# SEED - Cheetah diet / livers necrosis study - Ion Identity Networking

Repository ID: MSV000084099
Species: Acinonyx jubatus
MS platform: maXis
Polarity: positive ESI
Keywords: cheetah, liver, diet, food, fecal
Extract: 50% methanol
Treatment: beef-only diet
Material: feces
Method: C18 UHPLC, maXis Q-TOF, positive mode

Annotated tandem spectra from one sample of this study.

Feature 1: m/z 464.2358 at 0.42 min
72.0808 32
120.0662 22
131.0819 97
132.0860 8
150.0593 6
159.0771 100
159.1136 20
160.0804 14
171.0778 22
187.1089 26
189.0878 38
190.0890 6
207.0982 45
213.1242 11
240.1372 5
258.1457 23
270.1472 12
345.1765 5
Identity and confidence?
Likely formula C18H33N5O9 ([M+H]+, ion C18H34N5O9+).
Assigned peaks: 72.0808 C4H10N+; 120.0662 C4H10NO3+; 131.0819 C5H11N2O2+; 159.0771 C6H11N2O3+; 159.1136 C7H15N2O2+; 171.0778 C7H11N2O3+; 187.1089 C8H15N2O3+; 189.0878 C7H13N2O4+; 207.0982 C7H15N2O5+; 213.1242 C10H17N2O3+; 258.1457 C11H20N3O4+; 345.1765 C14H25N4O6+
Candidates for C18H33N5O9 [M+H]+, with the chance of each: 0.21 CC(NC(=O)C(N)CO)C(=O)NC(C(=O)NC(CO)C(=O)NC(C(=O)O)C(C)O)C(C)C (in silico); 0.79 something else

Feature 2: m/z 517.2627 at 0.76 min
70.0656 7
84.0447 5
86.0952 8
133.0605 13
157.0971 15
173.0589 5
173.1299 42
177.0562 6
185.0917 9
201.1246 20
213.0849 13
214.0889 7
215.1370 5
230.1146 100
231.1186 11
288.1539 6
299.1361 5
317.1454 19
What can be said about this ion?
Likely formula C21H36N6O9 ([M+H]+, ion C21H37N6O9+). Class: Polypeptides.
Assigned peaks: 70.0656 C4H8N+; 84.0447 C4H6NO+; 133.0605 C4H9N2O3+; 157.0971 C7H13N2O2+; 173.1299 C8H17N2O2+; 177.0562 C10H9O3+; 201.1246 C9H17N2O3+; 230.1146 C9H16N3O4+; 288.1539 C7H22N5O7+; 317.1454 C12H21N4O6+

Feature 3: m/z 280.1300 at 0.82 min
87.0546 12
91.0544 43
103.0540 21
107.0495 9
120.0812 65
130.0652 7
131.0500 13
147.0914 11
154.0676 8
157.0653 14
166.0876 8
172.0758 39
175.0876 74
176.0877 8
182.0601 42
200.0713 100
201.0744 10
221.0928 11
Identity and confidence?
[M+H]+ of C13H17N3O4. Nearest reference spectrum asparaginyl-phenylalanine, NC(=O)CC(N)C(=O)NC(Cc1ccccc1)C(=O)O; the fit is partial, so an isomer is as likely. Class: Carboxylic acids and derivatives.
Assigned peaks: 87.0546 C3H7N2O+; 91.0544 C7H7+; 103.0540 C8H7+; 107.0495 C7H7O+; 120.0812 C8H10N+; 130.0652 C9H8N+; 131.0500 C9H7O+; 147.0914 C9H11N2+; 157.0653 C11H9O+; 166.0876 C9H12NO2+; 172.0758 C11H10NO+; 175.0876 C10H11N2O+; 182.0601 C12H8NO+; 200.0713 C12H10NO2+; 221.0928 C11H13N2O3+

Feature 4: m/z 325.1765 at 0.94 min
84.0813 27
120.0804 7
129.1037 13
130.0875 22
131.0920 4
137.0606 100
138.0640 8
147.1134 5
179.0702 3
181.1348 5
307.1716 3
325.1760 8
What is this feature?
Likely formula C16H24N2O5 ([M+H]+, ion C16H25N2O5+). Class: Carboxylic acids and derivatives.
Assigned peaks: 84.0813 C5H10N+; 120.0804 C8H10N+; 130.0875 C6H12NO2+; 137.0606 C8H9O2+; 147.1134 C6H15N2O2+; 181.1348 C10H17N2O+; 325.1760 C16H25N2O5+ precursor

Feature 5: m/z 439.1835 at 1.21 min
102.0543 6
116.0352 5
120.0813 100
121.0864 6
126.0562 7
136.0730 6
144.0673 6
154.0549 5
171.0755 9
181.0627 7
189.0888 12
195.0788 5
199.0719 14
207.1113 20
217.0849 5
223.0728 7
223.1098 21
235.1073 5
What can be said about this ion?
Likely formula C19H26N4O8 ([M+H]+, ion C19H27N4O8+). Class: Polypeptides.
Assigned peaks: 116.0352 C4H6NO3+; 120.0813 C8H10N+; 126.0562 C6H8NO2+; 136.0730 C3H10N3O3+; 199.0719 C8H11N2O4+; 223.0728 C10H11N2O4+; 235.1073 C12H15N2O3+
Candidates for C19H26N4O8 [M+H]+, with the chance of each: 0.22 NC(CCC(=O)O)C(=O)NC(CO)C(=O)NC(Cc1ccccc1)C(=O)NCC(=O)O (in silico); 0.78 something else

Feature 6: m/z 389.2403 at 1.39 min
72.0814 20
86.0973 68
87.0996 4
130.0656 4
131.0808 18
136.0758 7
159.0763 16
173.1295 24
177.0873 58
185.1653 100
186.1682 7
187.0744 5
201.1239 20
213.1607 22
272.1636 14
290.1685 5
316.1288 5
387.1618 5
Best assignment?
Likely formula C17H32N4O6 ([M+H]+, ion C17H33N4O6+). Class: Polypeptides.
Assigned peaks: 72.0814 C4H10N+; 86.0973 C5H12N+; 130.0656 C9H8N+; 136.0758 C8H10NO+; 159.0763 C6H11N2O3+; 173.1295 C8H17N2O2+; 177.0873 C6H13N2O4+; 185.1653 C10H21N2O+; 201.1239 C9H17N2O3+; 213.1607 C11H21N2O2+

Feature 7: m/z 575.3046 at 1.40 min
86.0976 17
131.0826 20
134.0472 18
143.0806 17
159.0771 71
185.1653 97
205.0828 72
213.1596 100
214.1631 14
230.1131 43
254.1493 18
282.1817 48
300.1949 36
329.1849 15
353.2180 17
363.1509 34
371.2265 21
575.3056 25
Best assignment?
Likely formula C24H42N6O10 ([M+H]+, ion C24H43N6O10+). Class: Carboxylic acids and derivatives.
Assigned peaks: 86.0976 C5H12N+; 131.0826 C5H11N2O2+; 134.0472 C5H4N5+; 159.0771 C6H11N2O3+; 185.1653 C10H21N2O+; 213.1596 C11H21N2O2+; 282.1817 C14H24N3O3+; 329.1849 C16H27NO6+•; 363.1509 C13H23N4O8+; 371.2265 C12H31N6O7+; 575.3056 C24H43N6O10+ precursor

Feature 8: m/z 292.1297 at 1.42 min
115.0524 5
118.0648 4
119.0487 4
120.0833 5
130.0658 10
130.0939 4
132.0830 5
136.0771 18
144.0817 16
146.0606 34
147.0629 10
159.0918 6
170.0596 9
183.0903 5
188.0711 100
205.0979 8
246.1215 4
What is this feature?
Composition C14H18N3O4+; not identified further. Class: Carboxylic acids and derivatives.
Assigned peaks: 119.0487 C8H7O+; 130.0658 C9H8N+; 136.0771 C8H10NO+; 144.0817 C10H10N+; 146.0606 C9H8NO+; 159.0918 C10H11N2+; 188.0711 C11H10NO2+; 205.0979 C11H13N2O2+
Candidates for C14H17N3O4 [M+H]+, with the chance of each: 0.30 NC(CO)C(=O)NC(Cc1c[nH]c2ccccc12)C(=O)O; 0.03 Trp-Ser, NC(Cc1c[nH]c2ccccc12)C(=O)NC(CO)C(=O)O; 0.67 something else

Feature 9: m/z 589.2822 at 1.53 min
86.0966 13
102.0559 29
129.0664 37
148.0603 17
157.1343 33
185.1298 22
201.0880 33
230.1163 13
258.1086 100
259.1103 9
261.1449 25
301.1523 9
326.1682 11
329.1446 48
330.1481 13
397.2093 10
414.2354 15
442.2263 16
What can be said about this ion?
Likely formula C24H40N6O11 ([M+H]+, ion C24H41N6O11+). Class: Carboxylic acids and derivatives.
Assigned peaks: 86.0966 C5H12N+; 102.0559 C4H8NO2+; 129.0664 C5H9N2O2+; 148.0603 C5H10NO4+; 157.1343 C8H17N2O+; 185.1298 C9H17N2O2+; 258.1086 C10H16N3O5+; 261.1449 C11H21N2O5+; 301.1523 C12H21N4O5+; 326.1682 C10H24N5O7+; 329.1446 C12H25O10+

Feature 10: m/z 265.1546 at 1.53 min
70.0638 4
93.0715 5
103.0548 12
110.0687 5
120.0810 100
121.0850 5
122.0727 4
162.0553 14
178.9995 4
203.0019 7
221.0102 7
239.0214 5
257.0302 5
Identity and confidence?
Likely formula C14H20N2O3 ([M+H]+, ion C14H21N2O3+). Class: Carboxylic acids and derivatives.
Assigned peaks: 103.0548 C8H7+; 120.0810 C8H10N+; 162.0553 C9H8NO2+
Candidates for C14H20N2O3 [M+H]+, with the chance of each: 0.17 Phenylalanylvaline, CC(C)C(NC(=O)C(N)Cc1ccccc1)C(=O)O; 0.83 something else

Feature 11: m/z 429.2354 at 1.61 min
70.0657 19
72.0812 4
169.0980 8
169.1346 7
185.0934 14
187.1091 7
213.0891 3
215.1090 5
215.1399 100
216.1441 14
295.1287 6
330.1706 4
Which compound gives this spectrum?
Likely formula C19H32N4O7 ([M+H]+, ion C19H33N4O7+). Class: Polypeptides.
Assigned peaks: 70.0657 C4H8N+; 169.0980 C8H13N2O2+; 169.1346 C9H17N2O+; 185.0934 C8H13N2O3+; 187.1091 C8H15N2O3+; 215.1399 C10H19N2O3+; 295.1287 C14H19N2O5+
Candidates for C19H32N4O7 [M+H]+, with the chance of each: 0.22 CC(C)C(N)C(=O)NC(CC(=O)O)C(=O)N1CCCC1C(=O)NC(C(=O)O)C(C)C (in silico); 0.78 something else

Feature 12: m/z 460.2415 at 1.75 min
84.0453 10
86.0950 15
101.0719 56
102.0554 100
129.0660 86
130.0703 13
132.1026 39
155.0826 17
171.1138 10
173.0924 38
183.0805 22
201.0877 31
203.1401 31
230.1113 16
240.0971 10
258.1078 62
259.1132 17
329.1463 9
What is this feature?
Likely formula C19H33N5O8 ([M+H]+, ion C19H34N5O8+). Class: Carboxylic acids and derivatives.
Assigned peaks: 84.0453 C4H6NO+; 101.0719 C4H9N2O+; 102.0554 C4H8NO2+; 129.0660 C5H9N2O2+; 132.1026 C6H14NO2+; 155.0826 C7H11N2O2+; 171.1138 C8H15N2O2+; 173.0924 C7H13N2O3+; 183.0805 C13H11O+; 201.0877 C8H13N2O4+; 203.1401 C9H19N2O3+; 329.1463 C13H21N4O6+

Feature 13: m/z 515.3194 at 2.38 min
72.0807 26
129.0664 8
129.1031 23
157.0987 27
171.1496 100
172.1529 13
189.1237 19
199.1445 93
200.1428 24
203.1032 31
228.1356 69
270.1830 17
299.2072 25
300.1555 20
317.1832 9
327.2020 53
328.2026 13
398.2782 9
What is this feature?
Likely formula C23H42N6O7 ([M+H]+, ion C23H43N6O7+).
Assigned peaks: 72.0807 C4H10N+; 129.0664 C5H9N2O2+; 129.1031 C6H13N2O+; 171.1496 C9H19N2O+; 189.1237 C8H17N2O3+; 199.1445 C10H19N2O2+; 203.1032 C8H15N2O4+; 228.1356 C10H18N3O3+; 270.1830 C13H24N3O3+; 299.2072 C14H27N4O3+; 300.1555 C13H22N3O5+; 317.1832 C13H25N4O5+; 398.2782 C19H36N5O4+
Candidates for C23H42N6O7 [M+H]+, with the chance of each: 0.17 CC(NC(=O)C(NC(=O)CNC(=O)C(C)NC(=O)C(NC(=O)C(N)C(C)C)C(C)C)C(C)C)C(=O)O (in silico); 0.83 something else

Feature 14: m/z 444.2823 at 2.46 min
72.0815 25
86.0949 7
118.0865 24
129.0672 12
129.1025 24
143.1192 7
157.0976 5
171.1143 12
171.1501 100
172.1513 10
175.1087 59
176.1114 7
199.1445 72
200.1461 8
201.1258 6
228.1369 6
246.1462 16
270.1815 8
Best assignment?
Likely formula C20H37N5O6 ([M+H]+, ion C20H38N5O6+). Class: Polypeptides.
Assigned peaks: 72.0815 C4H10N+; 118.0865 C5H12NO2+; 129.0672 C5H9N2O2+; 129.1025 C6H13N2O+; 143.1192 C7H15N2O+; 157.0976 C7H13N2O2+; 171.1143 C8H15N2O2+; 171.1501 C9H19N2O+; 175.1087 C7H15N2O3+; 199.1445 C10H19N2O2+; 246.1462 C10H20N3O4+; 270.1815 C13H24N3O3+
Candidates for C20H37N5O6 [M+H]+, with the chance of each: 0.21 CC(NC(=O)C(NC(=O)C(N)C(C)C)C(C)C)C(=O)NCC(=O)NC(C(=O)O)C(C)C (in silico); 0.79 something else

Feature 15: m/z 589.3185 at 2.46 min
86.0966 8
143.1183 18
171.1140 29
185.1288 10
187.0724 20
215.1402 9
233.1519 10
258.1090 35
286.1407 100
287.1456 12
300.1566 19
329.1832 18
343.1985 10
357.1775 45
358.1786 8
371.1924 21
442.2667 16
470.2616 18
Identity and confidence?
Likely formula C25H44N6O10 ([M+H]+, ion C25H45N6O10+). Class: Carboxylic acids and derivatives.
Assigned peaks: 86.0966 C5H12N+; 143.1183 C7H15N2O+; 171.1140 C8H15N2O2+; 185.1288 C9H17N2O2+; 215.1402 C10H19N2O3+; 233.1519 C11H17N6+; 258.1090 C10H16N3O5+; 286.1407 C12H20N3O5+; 300.1566 C13H22N3O5+; 470.2616 C21H36N5O7+

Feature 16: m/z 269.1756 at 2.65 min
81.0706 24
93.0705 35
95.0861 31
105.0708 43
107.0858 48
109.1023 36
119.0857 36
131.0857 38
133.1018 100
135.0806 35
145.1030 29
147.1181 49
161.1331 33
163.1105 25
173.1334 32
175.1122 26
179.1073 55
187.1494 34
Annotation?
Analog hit: Verrucarol | CC1=CC2OC3CC(O)C(C)(C2(CO)CC1)C31CO1 | [M+H]+ | delta +2.0157 | +H2. (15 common, 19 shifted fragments) That gives C15H24O4 ([M+H]+). The scaffold is a hypothesis.
Assigned peaks: 81.0706 C6H9+; 93.0705 C7H9+; 95.0861 C7H11+; 105.0708 C8H9+; 107.0858 C8H11+; 109.1023 C8H13+; 119.0857 C9H11+; 131.0857 C10H11+; 133.1018 C10H13+; 135.0806 C9H11O+; 147.1181 C11H15+; 161.1331 C12H17+; 173.1334 C13H17+; 175.1122 C12H15O+; 187.1494 C14H19+

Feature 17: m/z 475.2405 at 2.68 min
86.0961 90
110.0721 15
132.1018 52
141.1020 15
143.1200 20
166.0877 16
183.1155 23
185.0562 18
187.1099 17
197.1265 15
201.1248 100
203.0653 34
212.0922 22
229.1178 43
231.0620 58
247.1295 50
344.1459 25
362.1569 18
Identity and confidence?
Likely formula C20H34N4O9 ([M+H]+, ion C20H35N4O9+). Class: Polypeptides.
Assigned peaks: 86.0961 C5H12N+; 110.0721 C5H8N3+; 132.1018 C6H14NO2+; 141.1020 C7H13N2O+; 166.0877 C9H12NO2+; 185.0562 C7H9N2O4+; 201.1248 C9H17N2O3+; 212.0922 C10H14NO4+; 229.1178 C10H17N2O4+; 231.0620 C8H11N2O6+; 247.1295 C10H19N2O5+; 344.1459 C14H22N3O7+; 362.1569 C14H24N3O8+

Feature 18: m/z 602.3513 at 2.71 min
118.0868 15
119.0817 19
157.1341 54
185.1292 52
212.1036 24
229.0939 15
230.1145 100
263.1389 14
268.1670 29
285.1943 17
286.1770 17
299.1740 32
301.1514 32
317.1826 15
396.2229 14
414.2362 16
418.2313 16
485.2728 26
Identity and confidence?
Likely formula C26H47N7O9 ([M+H]+, ion C26H48N7O9+).
Assigned peaks: 118.0868 C5H12NO2+; 119.0817 C4H11N2O2+; 157.1341 C8H17N2O+; 185.1292 C9H17N2O2+; 212.1036 C9H14N3O3+; 229.0939 C8H13N4O4+; 263.1389 C14H19N2O3+; 268.1670 C13H22N3O3+; 317.1826 C13H25N4O5+; 414.2362 C18H32N5O6+; 418.2313 C17H32N5O7+; 485.2728 C21H37N6O7+

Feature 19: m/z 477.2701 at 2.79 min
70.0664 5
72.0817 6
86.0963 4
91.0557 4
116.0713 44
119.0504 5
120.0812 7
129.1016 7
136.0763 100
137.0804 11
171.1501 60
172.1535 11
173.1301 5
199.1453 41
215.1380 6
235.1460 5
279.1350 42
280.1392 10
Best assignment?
Likely formula C24H36N4O6 ([M+H]+, ion C24H37N4O6+).
Assigned peaks: 72.0817 C4H10N+; 86.0963 C5H12N+; 116.0713 C5H10NO2+; 119.0504 C8H7O+; 120.0812 C8H10N+; 136.0763 C8H10NO+; 171.1501 C9H19N2O+; 199.1453 C10H19N2O2+; 235.1460 C13H19N2O2+; 279.1350 C14H19N2O4+
Candidates for C24H36N4O6 [M+H]+, with the chance of each: 0.22 CC(C)C(N)C(=O)NC(C(=O)NC(Cc1ccc(O)cc1)C(=O)N1CCCC1C(=O)O)C(C)C (in silico); 0.78 something else

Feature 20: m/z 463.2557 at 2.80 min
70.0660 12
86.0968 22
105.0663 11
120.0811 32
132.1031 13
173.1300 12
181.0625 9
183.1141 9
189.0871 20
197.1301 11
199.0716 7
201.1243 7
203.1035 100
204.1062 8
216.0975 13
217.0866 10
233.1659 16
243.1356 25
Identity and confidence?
Likely formula C23H34N4O6 ([M+H]+, ion C23H35N4O6+). Class: Polypeptides.
Assigned peaks: 70.0660 C4H8N+; 86.0968 C5H12N+; 105.0663 C3H9N2O2+; 120.0811 C8H10N+; 132.1031 C6H14NO2+; 173.1300 C8H17N2O2+; 183.1141 C9H15N2O2+; 189.0871 C7H13N2O4+; 197.1301 C10H17N2O2+; 199.0716 C8H11N2O4+; 201.1243 C9H17N2O3+; 203.1035 C8H15N2O4+; 216.0975 C8H14N3O4+; 217.0866 C13H13O3+; 233.1659 C14H21N2O+; 243.1356 C11H19N2O4+
Candidates for C23H34N4O6 [M+H]+, with the chance of each: 0.07 CCC(C)C(NC(=O)C(N)Cc1ccccc1)C(=O)N1CCCC1C(=O)NC(CO)C(=O)O (in silico); 0.03 CC(C)CC(NC(=O)C(N)Cc1ccccc1)C(=O)N1CCCC1C(=O)NC(CO)C(=O)O (in silico); 0.90 something else

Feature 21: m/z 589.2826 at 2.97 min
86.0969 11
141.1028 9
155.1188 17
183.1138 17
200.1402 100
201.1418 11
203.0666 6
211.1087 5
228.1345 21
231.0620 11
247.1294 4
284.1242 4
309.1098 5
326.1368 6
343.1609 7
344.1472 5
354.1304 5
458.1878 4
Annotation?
Likely formula C24H40N6O11 ([M+H]+, ion C24H41N6O11+). Class: Carboxylic acids and derivatives.
Assigned peaks: 86.0969 C5H12N+; 141.1028 C7H13N2O+; 155.1188 C8H15N2O+; 183.1138 C9H15N2O2+; 200.1402 C9H18N3O2+; 203.0666 C7H11N2O5+; 211.1087 C10H15N2O3+; 228.1345 C10H18N3O3+; 231.0620 C8H11N2O6+; 247.1294 C10H19N2O5+; 284.1242 C12H18N3O5+; 326.1368 C14H20N3O6+; 344.1472 C14H22N3O7+; 354.1304 C15H20N3O7+; 458.1878 C18H28N5O9+
Candidates for C24H40N6O11 [M+H]+, with the chance of each: 0.06 CCC(C)C(NC(=O)C(N)CC(N)=O)C(=O)NC(CC(=O)O)C(=O)NC(CC(=O)O)C(=O)NC(CC(C)C)C(=O)O (in silico); 0.04 CC(C)CC(NC(=O)C(CC(=O)O)NC(=O)C(CC(=O)O)NC(=O)C(CC(C)C)NC(=O)C(N)CC(N)=O)C(=O)O (in silico); 0.90 something else

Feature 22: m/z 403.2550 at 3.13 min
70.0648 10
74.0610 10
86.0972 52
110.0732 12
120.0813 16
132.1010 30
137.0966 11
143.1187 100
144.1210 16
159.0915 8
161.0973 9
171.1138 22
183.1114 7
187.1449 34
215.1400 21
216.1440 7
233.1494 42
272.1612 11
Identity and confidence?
Likely formula C18H34N4O6 ([M+H]+, ion C18H35N4O6+).
Assigned peaks: 70.0648 C4H8N+; 74.0610 C3H8NO+; 86.0972 C5H12N+; 120.0813 C8H10N+; 137.0966 C9H13O+; 143.1187 C7H15N2O+; 159.0915 C10H11N2+; 161.0973 C11H13O+; 171.1138 C8H15N2O2+; 187.1449 C9H19N2O2+; 215.1400 C10H19N2O3+; 233.1494 C10H21N2O4+; 272.1612 C12H22N3O4+
Candidates for C18H34N4O6 [M+H]+, with the chance of each: 0.07 CC(C)CC(NC(=O)C(NC(=O)C(CC(C)C)NC(=O)CN)C(C)O)C(=O)O (in silico); 0.03 CCC(C)C(NC(=O)CN)C(=O)NC(C(=O)NC(CC(C)C)C(=O)O)C(C)O (in silico); 0.03 CCC(C)C(NC(=O)C(NC(=O)C(CC(C)C)NC(=O)CN)C(C)O)C(=O)O (in silico); 0.87 something else

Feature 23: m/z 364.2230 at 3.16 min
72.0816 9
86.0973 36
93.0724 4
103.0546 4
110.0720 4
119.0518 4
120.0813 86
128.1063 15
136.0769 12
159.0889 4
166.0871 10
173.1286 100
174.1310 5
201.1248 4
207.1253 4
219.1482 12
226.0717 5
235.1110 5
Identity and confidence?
Likely formula C19H29N3O4 ([M+H]+, ion C19H30N3O4+).
Assigned peaks: 72.0816 C4H10N+; 86.0973 C5H12N+; 110.0720 C5H8N3+; 120.0813 C8H10N+; 136.0769 C8H10NO+; 166.0871 C9H12NO2+; 173.1286 C8H17N2O2+; 201.1248 C9H17N2O3+
Candidates for C19H29N3O4 [M+H]+, with the chance of each: 0.06 Val-Phe-Val, CC(C)C(N)C(=O)NC(Cc1ccccc1)C(=O)NC(C(=O)O)C(C)C; 0.05 Phe-Val-Val, CC(C)C(NC(=O)C(NC(=O)C(N)Cc1ccccc1)C(C)C)C(=O)O; 0.89 something else

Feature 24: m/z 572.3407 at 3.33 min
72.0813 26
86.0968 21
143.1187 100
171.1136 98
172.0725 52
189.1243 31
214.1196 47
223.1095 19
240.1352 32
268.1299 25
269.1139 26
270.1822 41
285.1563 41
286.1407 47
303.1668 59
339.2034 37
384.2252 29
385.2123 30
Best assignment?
Likely formula C25H45N7O8 ([M+H]+, ion C25H46N7O8+). Class: Carboxylic acids and derivatives.
Assigned peaks: 72.0813 C4H10N+; 86.0968 C5H12N+; 143.1187 C7H15N2O+; 171.1136 C8H15N2O2+; 172.0725 C6H10N3O3+; 189.1243 C8H17N2O3+; 214.1196 C9H16N3O3+; 223.1095 C11H15N2O3+; 240.1352 C11H18N3O3+; 269.1139 C12H17N2O5+; 270.1822 C13H24N3O3+; 303.1668 C12H23N4O5+; 384.2252 C17H30N5O5+; 385.2123 C22H29N2O4+

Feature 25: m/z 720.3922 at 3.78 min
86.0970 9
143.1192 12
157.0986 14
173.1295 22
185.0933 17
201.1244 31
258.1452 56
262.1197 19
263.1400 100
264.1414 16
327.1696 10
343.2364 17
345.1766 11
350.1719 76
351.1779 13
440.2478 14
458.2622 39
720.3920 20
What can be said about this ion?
Likely formula C34H53N7O10 ([M+H]+, ion C34H54N7O10+). Class: Polypeptides.
Assigned peaks: 86.0970 C5H12N+; 143.1192 C7H15N2O+; 157.0986 C7H13N2O2+; 173.1295 C8H17N2O2+; 185.0933 C8H13N2O3+; 201.1244 C9H17N2O3+; 258.1452 C11H20N3O4+; 262.1197 C13H16N3O3+; 263.1400 C14H19N2O3+; 440.2478 C15H34N7O8+; 458.2622 C20H36N5O7+; 720.3920 C34H54N7O10+ precursor

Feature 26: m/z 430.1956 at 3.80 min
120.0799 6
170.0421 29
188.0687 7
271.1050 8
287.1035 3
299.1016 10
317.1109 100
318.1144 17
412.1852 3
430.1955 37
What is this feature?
Likely formula C20H29N3O6 ([M+Na]+, ion C20H29N3NaO6+). Class: Polypeptides.
Assigned peaks: 188.0687 C9H11NNaO2+; 271.1050 C13H16N2NaO3+; 299.1016 C14H16N2NaO4+; 317.1109 C14H18N2NaO5+

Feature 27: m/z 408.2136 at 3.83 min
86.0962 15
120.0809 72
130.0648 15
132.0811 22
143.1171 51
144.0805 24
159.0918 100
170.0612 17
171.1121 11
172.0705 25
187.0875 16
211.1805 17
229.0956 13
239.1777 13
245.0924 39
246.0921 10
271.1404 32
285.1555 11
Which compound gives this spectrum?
Likely formula C20H29N3O6 ([M+H]+, ion C20H30N3O6+). Class: Polypeptides. Another ion of the same compound would help confirm this.
Assigned peaks: 86.0962 C5H12N+; 120.0809 C8H10N+; 130.0648 C9H8N+; 132.0811 C9H10N+; 144.0805 C10H10N+; 159.0918 C10H11N2+; 170.0612 C11H8NO+; 187.0875 C11H11N2O+; 211.1805 C12H23N2O+; 229.0956 C10H15NO5+•; 245.0924 C13H13N2O3+; 246.0921 C17H12NO+

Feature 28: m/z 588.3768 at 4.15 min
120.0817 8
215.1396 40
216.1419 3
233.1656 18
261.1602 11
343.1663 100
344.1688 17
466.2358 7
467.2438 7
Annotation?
Likely formula C31H49N5O6 ([M+H]+, ion C31H50N5O6+). Class: Polypeptides.
Assigned peaks: 120.0817 C8H10N+; 215.1396 C10H19N2O3+; 233.1656 C14H21N2O+; 261.1602 C15H21N2O2+; 343.1663 C19H23N2O4+
Candidates for C31H49N5O6 [M+H]+, with the chance of each: 0.07 CCC(C)C(NC(=O)C(N)Cc1ccccc1)C(=O)NC(C(=O)N1CCCC1C(=O)NC(C(=O)O)C(C)C)C(C)CC (in silico); 0.05 CC(C)CC(NC(=O)C(N)Cc1ccccc1)C(=O)NC(CC(C)C)C(=O)N1CCCC1C(=O)NC(C(=O)O)C(C)C (in silico); 0.88 something else

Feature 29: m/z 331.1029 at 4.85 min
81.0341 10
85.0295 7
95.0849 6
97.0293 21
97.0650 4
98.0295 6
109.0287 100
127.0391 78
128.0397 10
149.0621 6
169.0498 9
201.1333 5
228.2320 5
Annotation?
Composition C14H19O9+; not identified further. Class: Carboxylic acids and derivatives.
Assigned peaks: 81.0341 C5H5O+; 85.0295 C4H5O2+; 95.0849 C7H11+; 97.0293 C5H5O2+; 97.0650 C6H9O+; 109.0287 C6H5O2+; 127.0391 C6H7O3+; 169.0498 C8H9O4+

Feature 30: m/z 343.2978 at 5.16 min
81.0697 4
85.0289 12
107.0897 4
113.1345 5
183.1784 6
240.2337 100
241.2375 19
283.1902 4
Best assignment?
Lauramidopropyl betaine, CCCCCCCCCCCC(=O)NCCC[N+](C)(C)CC(=O)[O-] or a close isomer (C19H39N2O3, [M]+). Class: Carboxylic acids and derivatives.
Assigned peaks: 81.0697 C6H9+; 85.0289 C4H5O2+; 240.2337 C15H30NO+
Candidates for C19H38N2O3 [M]+, with the chance of each: 0.97 Lauramidopropyl betaine, CCCCCCCCCCCC(=O)NCCC[N+](C)(C)CC(=O)[O-]; 0.03 something else

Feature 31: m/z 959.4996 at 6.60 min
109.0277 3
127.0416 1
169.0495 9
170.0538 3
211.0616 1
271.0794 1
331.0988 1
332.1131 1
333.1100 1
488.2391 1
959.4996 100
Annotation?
Likely formula C49H76O17 ([M+Na]+, ion C49H76NaO17+). Another ion of the same compound would help confirm this.
Assigned peaks: 169.0495 C8H9O4+; 211.0616 C10H11O5+; 271.0794 C10H16NaO7+; 331.0988 C21H15O4+; 332.1131 C14H20O9+•; 333.1100 C19H18NaO4+; 959.4996 C49H76NaO17+ precursor

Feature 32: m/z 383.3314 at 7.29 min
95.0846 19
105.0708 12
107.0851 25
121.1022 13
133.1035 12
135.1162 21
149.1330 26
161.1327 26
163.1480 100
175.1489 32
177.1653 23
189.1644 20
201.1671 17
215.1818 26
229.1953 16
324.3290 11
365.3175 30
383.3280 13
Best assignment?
Composition C27H43O+; not identified further. Class: Steroids and steroid derivatives.
Assigned peaks: 105.0708 C8H9+; 107.0851 C8H11+; 121.1022 C9H13+; 149.1330 C11H17+; 161.1327 C12H17+; 163.1480 C12H19+; 175.1489 C13H19+; 177.1653 C13H21+; 189.1644 C14H21+; 229.1953 C17H25+; 383.3280 C27H43O+ precursor
